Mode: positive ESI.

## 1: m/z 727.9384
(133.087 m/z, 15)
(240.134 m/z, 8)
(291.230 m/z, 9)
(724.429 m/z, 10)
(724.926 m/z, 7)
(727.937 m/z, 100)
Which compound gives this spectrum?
No annotation. Retention time: 6.5 min.

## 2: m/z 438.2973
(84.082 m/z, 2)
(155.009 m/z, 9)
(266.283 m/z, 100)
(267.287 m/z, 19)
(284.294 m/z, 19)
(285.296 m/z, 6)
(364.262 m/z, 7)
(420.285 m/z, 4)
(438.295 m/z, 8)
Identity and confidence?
[M+H]+ of LPE O-16:1, C21H44NO6P; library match, given at the level the spectrum supports. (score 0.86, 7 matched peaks). Retention time: 6.3 min.

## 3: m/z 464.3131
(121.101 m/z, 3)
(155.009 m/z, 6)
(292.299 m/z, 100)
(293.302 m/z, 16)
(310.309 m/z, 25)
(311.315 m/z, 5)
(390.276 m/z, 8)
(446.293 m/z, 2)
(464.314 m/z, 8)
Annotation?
Ion C23H47NO6P+, likely [M+H]+ of C23H46NO6P; structure open. Class: Glycerophospholipids. Retention time: 6.4 min.
Structure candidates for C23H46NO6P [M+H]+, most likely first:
  CCCCCC=CCC=CCCCCCCCCNCCOP(=O)(O)OCC(O)CO (in silico) (14%)
  none of these (86%)

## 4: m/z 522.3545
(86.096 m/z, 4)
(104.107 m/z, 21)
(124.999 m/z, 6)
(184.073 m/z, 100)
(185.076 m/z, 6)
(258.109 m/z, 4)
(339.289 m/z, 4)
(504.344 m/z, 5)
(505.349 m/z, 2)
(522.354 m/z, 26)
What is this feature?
lysophosphatidylcholine; LPC 18:1; C26H52NO7P; [M+H]+. Retention time: 6.3 min.

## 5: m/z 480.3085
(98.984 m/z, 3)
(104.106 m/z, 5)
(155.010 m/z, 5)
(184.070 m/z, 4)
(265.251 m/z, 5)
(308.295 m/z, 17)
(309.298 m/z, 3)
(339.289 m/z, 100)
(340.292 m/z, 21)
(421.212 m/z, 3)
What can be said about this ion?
LPE 18:1, C23H46NO7P, [M+H]+; lysophosphatidylethanolamine by its class-specific fragments. Retention time: 6.3 min.

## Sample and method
Species: Homo sapiens
Mass spectrometer: impact
Run details: material: intestinal biopsy; clinical group: inflammatory bowel disease
Keywords: IBD, Biopsy, GNPS, metabolomics
MassIVE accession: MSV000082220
